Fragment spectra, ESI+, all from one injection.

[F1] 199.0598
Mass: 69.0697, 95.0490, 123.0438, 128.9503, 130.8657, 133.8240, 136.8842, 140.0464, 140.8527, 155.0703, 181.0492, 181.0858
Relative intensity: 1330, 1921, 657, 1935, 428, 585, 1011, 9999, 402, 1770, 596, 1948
label: C5H9+ (C4H2O5 lost), C6H7O+ (C3H4O4 lost), C7H7O2+ (C2H4O3 lost), -, -, -, -, C7H8O3+•, -, C8H11O3+ (CO2 lost), C9H9O4+ (H2O lost), -
Which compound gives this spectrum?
Likely formula C9H10O5 ([M+H]+, ion C9H11O5+). Confidence 0.94. Eluted at 478 s.
Candidates for C9H10O5 [M+H]+, with the chance of each: Syringic acid, COc1cc(C(=O)O)cc(OC)c1O: 0.16; 3-Hydroxy-4,5-dimethoxybenzoic acid, COc1cc(C(=O)O)cc(O)c1OC: 0.14; none of these: 0.70

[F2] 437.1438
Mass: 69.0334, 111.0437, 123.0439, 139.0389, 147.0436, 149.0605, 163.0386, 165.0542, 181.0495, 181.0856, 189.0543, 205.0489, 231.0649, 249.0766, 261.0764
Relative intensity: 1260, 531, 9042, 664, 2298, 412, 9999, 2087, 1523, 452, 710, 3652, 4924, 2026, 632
label: C4H5O+, C6H7O2+, C7H7O2+, C7H7O3+, C9H7O2+, C9H9O2+, C9H7O3+, C9H9O3+, C9H9O4+, C10H13O3+, C11H9O3+, C11H9O4+, C13H11O4+, C13H13O5+ (C8H12O5 lost), C14H13O5+ (C7H12O5 lost)
What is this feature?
Likely formula C21H24O10 ([M+H]+, ion C21H25O10+). Class: Flavonoids. Confidence 0.96. Eluted at 480 s.
Candidates for C21H24O10 [M+H]+, with the chance of each: CC1OC(c2c(O)cc(O)c3c2OC(c2ccc(O)c(O)c2)C(O)C3)C(O)C(O)C1O: 0.18; CC1OC(c2c(O)cc3c(c2O)CC(O)C(c2ccc(O)c(O)c2)O3)C(O)C(O)C1O: 0.10; none of these: 0.72

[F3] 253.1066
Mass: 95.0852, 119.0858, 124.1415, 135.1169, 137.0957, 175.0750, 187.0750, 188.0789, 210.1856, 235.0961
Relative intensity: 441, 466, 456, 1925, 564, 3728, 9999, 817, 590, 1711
label: C7H11+ (C6H6O5 lost), C9H11+ (C4H6O5 lost), -, C10H15+ (C3H2O5 lost), C9H13O+ (C4H4O4 lost), C11H11O2+ (C2H6O3 lost), C12H11O2+ (CH6O3 lost), -, -, C13H15O4+ (H2O lost)
Best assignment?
Likely formula C13H16O5 ([M+H]+, ion C13H17O5+). Confidence 0.93. Eluted at 480 s.

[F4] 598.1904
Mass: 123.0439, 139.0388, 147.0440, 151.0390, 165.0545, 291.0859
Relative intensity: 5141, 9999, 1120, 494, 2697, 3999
label: C7H7O2+, C7H7O3+, C9H7O2+, C8H7O3+, C9H9O3+, C15H15O6+
Identity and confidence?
Likely formula C30H28O12 ([M+NH4]+, ion C30H32NO12+). Class: Flavonoids. Confidence 0.97. Eluted at 482 s.
Candidates for C30H28O12 [M+NH4]+, with the chance of each: Gambiriin A1, Oc1cc(O)c(CC(O)C(c2ccc(O)c(O)c2)c2c(O)cc(O)c3c2OC(c2ccc(O)c(O)c2)C(O)C3)c(O)c1: 0.38; Gambiriin A3, Oc1cc(O)c(CC(O)C(c2ccc(O)c(O)c2)c2c(O)cc3c(c2O)CC(O)C(c2ccc(O)c(O)c2)O3)c(O)c1: 0.09; none of these: 0.53

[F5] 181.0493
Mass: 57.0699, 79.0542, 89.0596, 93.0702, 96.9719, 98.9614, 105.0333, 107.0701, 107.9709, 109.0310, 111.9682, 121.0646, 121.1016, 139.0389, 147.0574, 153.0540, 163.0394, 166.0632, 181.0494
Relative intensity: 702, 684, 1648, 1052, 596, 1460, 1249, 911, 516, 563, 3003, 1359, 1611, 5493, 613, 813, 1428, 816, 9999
label: -, C6H7+ (C3H2O4 lost), -, C7H9+ (C2O4 lost), -, -, C7H5O+ (C2H4O3 lost), -, -, -, -, -, -, C7H7O3+ (C2H2O lost), -, C8H9O3+ (CO lost), C9H7O3+ (H2O lost), -, precursor
What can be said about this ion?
Ion formula C9H9O4+; adduct and structure open. May be an in-source fragment. Confidence 0.97. Eluted at 485 s.

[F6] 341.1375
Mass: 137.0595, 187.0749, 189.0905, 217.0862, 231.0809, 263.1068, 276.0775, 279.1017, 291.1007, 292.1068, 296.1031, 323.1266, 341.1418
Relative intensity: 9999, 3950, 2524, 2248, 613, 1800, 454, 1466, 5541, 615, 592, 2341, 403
label: C8H9O2+, C12H11O2+ (C8H10O3 lost), C12H13O2+ (C8H8O3 lost), C13H13O3+ (C7H8O2 lost), C17H11O+ (C3H10O4 lost), C18H15O2+ (C2H6O3 lost), -, C18H15O3+ (C2H6O2 lost), C19H15O3+ (CH6O2 lost), -, -, C20H19O4+ (H2O lost), precursor
What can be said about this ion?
Ion formula C20H21O5+; adduct and structure open. Confidence 1.00. Eluted at 487 s.

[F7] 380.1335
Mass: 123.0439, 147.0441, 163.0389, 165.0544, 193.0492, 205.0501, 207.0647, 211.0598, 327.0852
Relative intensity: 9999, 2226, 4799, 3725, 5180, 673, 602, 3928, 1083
label: C7H7O2+, C9H7O2+, C9H7O3+, C9H9O3+, C10H9O4+ (C8H13NO4 lost), C11H9O4+ (C7H13NO4 lost), C11H11O4+ (C7H11NO4 lost), C10H11O5+ (C8H11NO3 lost), C18H15O6+ (2 H2O + NH3 lost)
What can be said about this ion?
Likely formula C18H18O8 ([M+NH4]+, ion C18H22NO8+). Class: Flavonoids. Confidence 1.00. Eluted at 487 s.

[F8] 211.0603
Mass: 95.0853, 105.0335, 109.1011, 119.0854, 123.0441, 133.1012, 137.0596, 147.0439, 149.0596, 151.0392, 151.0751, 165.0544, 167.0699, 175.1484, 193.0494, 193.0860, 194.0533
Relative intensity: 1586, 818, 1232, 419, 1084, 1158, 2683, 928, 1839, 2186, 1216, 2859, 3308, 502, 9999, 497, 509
label: C7H11+ (C3O5 lost), C7H5O+ (C3H6O4 lost), -, -, C7H7O2+ (C3H4O3 lost), -, C8H9O2+ (C2H2O3 lost), C9H7O2+ (CH2O2 + H2O lost), C9H9O2+ (CH2O3 lost), C8H7O3+ (C2H4O2 lost), -, C9H9O3+ (CH2O2 lost), C9H11O3+ (CO2 lost), -, C10H9O4+ (H2O lost), -, -
Which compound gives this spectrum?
Ion formula C10H11O5+; adduct and structure open. Confidence 1.00. Co-elutes with F7, which gives this ion as a fragment: possibly formed in the source. Eluted at 488 s.

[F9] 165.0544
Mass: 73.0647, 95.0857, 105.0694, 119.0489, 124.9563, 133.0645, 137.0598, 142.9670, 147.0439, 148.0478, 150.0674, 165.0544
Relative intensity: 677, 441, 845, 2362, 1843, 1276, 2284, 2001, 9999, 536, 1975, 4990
label: -, -, -, C8H7O+ (CH2O2 lost), -, -, C8H9O2+ (CO lost), -, C9H7O2+ (H2O lost), -, -, precursor
Identity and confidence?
Ion formula C9H9O3+; adduct and structure open. Confidence 1.00. May be an in-source fragment of F8. Eluted at 491 s.

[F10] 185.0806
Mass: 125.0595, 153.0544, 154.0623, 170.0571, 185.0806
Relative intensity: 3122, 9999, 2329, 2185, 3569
label: C7H9O2+ (C2H4O2 lost), C8H9O3+ (CH4O lost), C8H10O3+•, C8H10O4+•, precursor
Identity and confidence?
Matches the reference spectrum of 3,4,5-Trimethoxyphenol. Formula C9H12O4, ion [M+H]+, structure O(C)c1c(OC)cc(O)cc1OC. (Phenols). Eluted at 492 s.

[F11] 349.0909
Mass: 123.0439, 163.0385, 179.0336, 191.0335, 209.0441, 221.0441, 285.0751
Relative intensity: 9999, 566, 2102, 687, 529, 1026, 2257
label: C7H7O2+, C9H7O3+ (C8H10O5 lost), C9H7O4+ (C8H10O4 lost), C10H7O4+ (C7H10O4 lost), C10H9O5+ (C7H8O3 lost), C11H9O5+ (C6H8O3 lost), C16H13O5+ (CH2O2 + H2O lost)
What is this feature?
Likely formula C17H16O8 ([M+H]+, ion C17H17O8+). Class: Flavonoids. Confidence 1.00. Eluted at 493 s.
Candidates for C17H16O8 [M+H]+, with the chance of each: Dryopteric acid, O=C(O)CC1c2c(O)cc(O)cc2OC(c2ccc(O)c(O)c2)C1O: 0.14; none of these: 0.86

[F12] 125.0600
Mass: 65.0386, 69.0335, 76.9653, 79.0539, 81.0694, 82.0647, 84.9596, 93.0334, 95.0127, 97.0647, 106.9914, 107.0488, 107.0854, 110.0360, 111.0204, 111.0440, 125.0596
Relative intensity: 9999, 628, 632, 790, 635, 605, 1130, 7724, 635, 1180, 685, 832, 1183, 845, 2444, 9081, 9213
label: C5H5+ (C2H4O2 lost), C4H5O+ (C3H4O lost), -, C6H7+ (CH2O2 lost), C6H9+ (CO2 lost), -, -, C6H5O+ (CH4O lost), C5H3O2+ (C2H6 lost), C6H9O+ (CO lost), -, C7H7O+ (H2O lost), -, -, -, C6H7O2+ (CH2 lost), precursor
Which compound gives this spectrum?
Ion formula C7H9O2+; adduct and structure open. May be an in-source fragment. Confidence 1.00. Eluted at 494 s.

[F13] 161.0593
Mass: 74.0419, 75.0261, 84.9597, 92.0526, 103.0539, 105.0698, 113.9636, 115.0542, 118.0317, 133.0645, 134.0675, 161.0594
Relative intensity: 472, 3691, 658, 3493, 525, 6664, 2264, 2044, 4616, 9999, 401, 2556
label: -, -, -, -, C8H7+ (C2H2O2 lost), C8H9+ (C2O2 lost), -, C9H7+ (CH2O2 lost), -, C9H9O+ (CO lost), -, precursor
What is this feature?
Ion formula C10H9O2+; adduct and structure open. Confidence 1.00. Eluted at 495 s.

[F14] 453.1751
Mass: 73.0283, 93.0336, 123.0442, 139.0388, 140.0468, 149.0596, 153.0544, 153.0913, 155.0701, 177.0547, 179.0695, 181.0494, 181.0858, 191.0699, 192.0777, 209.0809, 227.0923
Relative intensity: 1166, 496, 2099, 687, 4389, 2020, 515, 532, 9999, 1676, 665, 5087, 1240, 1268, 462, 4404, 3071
label: C3H5O2+, C6H5O+, C7H7O2+, C7H7O3+, C7H8O3+•, C9H9O2+, C8H9O3+, C9H13O2+, C8H11O3+, C10H9O3+, C10H11O3+, C9H9O4+, C10H13O3+, C11H11O3+, -, C11H13O4+, C11H15O5+
Identity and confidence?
Ion formula C22H29O10+; adduct and structure open. Class: Organooxygen compounds. Confidence 1.00. Eluted at 497 s.

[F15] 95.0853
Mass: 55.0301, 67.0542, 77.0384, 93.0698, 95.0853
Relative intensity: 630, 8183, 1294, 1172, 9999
label: -, C5H7+ (C2H4 lost), -, -, precursor
Identity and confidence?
Ion formula C7H11+; adduct and structure open. Confidence 0.99. Eluted at 497 s.

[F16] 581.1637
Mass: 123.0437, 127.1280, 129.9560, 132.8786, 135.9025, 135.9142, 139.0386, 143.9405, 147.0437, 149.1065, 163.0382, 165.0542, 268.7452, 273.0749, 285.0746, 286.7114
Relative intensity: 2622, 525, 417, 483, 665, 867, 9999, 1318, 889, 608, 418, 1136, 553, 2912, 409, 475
label: C7H7O2+, -, -, -, -, -, C7H7O3+, -, C9H7O2+, -, C9H7O3+, C9H9O3+, -, C15H13O5+, C16H13O5+, -
Best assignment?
Ion formula C30H29O12+; adduct and structure open. Confidence 0.99. Eluted at 498 s.

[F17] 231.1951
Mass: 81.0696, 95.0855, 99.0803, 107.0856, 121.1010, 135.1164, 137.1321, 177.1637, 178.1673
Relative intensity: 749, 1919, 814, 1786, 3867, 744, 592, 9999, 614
label: C6H9+ (C7H18O3 lost), C7H11+ (C6H16O3 lost), C6H11O+ (C7H16O2 lost), C8H11+ (C5H16O3 lost), C9H13+ (C4H14O3 lost), C10H15+ (C3H12O3 lost), C10H17+ (C3H10O3 lost), C13H21+ (3 H2O lost), -
Which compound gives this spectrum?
Likely formula C13H26O3 ([M+H]+, ion C13H27O3+). Confidence 0.96. Eluted at 499 s.

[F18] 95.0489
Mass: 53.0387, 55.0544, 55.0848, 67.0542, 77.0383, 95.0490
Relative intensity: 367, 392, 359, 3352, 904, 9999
label: C4H5+ (C2H2O lost), -, -, C5H7+ (CO lost), C6H5+ (H2O lost), precursor
What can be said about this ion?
Ion formula C6H7O+; adduct and structure open. May be an in-source fragment. Confidence 0.99. Eluted at 505 s.

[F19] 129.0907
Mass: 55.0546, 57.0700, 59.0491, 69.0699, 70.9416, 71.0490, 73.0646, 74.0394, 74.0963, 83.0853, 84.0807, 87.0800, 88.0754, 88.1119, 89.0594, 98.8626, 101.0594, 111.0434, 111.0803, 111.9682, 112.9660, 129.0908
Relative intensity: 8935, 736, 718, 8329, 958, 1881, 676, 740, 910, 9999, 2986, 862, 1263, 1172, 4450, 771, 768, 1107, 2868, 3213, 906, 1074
label: C4H7+ (C3H6O2 lost), C4H9+ (C3H4O2 lost), C3H7O+ (C4H6O lost), C5H9+ (C2H4O2 lost), -, C4H7O+ (C3H6O lost), C4H9O+ (C3H4O lost), -, -, C6H11+ (CH2O2 lost), -, C5H11O+ (C2H2O lost), -, -, -, -, C5H9O2+ (C2H4 lost), -, C7H11O+ (H2O lost), -, -, precursor
Identity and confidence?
C7H13O2+ fits the precursor and fragments; [M+H]+ of C7H12O2. Structure not assigned. Eluted at 509 s.

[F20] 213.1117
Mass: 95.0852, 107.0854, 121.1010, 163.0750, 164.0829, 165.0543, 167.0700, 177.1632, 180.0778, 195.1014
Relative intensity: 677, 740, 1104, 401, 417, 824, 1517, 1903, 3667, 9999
label: C7H11+ (C4H6O4 lost), C8H11+ (C3H6O4 lost), C9H13+ (C2H4O4 lost), C10H11O2+ (CH6O2 lost), -, C9H9O3+ (C2H8O lost), C9H11O3+ (C2H6O lost), -, C10H12O3+•, C11H15O3+ (H2O lost)
Identity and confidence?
Likely formula C11H16O4 ([M+H]+, ion C11H17O4+). Confidence 0.98. Eluted at 509 s.

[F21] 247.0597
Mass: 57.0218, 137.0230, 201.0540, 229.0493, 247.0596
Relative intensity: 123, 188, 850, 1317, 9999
label: -, C7H5O3+ (C6H6O2 lost), C12H9O3+ (CH2O2 lost), C13H9O4+ (H2O lost), precursor
Identity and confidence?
Likely formula C13H10O5 ([M+H]+, ion C13H11O5+). Confidence 0.90. Eluted at 511 s.
Candidates for C13H10O5 [M+H]+, with the chance of each: Citromycin, Cc1cc(=O)c2c(o1)-c1cc(O)c(O)cc1OC2: 0.28; none of these: 0.72

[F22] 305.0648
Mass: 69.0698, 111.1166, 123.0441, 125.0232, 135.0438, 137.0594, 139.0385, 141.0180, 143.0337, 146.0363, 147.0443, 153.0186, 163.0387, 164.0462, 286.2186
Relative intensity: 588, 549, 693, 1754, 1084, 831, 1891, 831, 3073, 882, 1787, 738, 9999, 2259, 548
label: -, -, C7H7O2+ (C8H6O5 lost), C6H5O3+ (C9H8O4 lost), C8H7O2+ (C7H6O5 lost), C8H9O2+ (C7H4O5 lost), C7H7O3+ (C8H6O4 lost), C6H5O4+ (C9H8O3 lost), C6H7O4+ (C9H6O3 lost), -, C9H7O2+ (C6H6O5 lost), C7H5O4+ (C8H8O3 lost), C9H7O3+ (C6H6O4 lost), C9H8O3+•, -
Identity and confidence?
Likely formula C15H12O7 ([M+H]+, ion C15H13O7+). Confidence 0.84. Eluted at 511 s.

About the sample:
The study covers: Bacteria, Fungi
Acquired on: Q Exactive Plus
Study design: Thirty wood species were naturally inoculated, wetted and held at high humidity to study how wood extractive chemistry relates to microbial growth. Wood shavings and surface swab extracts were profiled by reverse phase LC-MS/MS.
This injection: method: reverse phase LC-MS/MS, Q Exactive Plus; extract: 50% methanol soak; material: wood shavings extract
Study: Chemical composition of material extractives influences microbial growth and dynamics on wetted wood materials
Tags: metabolomics, built environment, wood
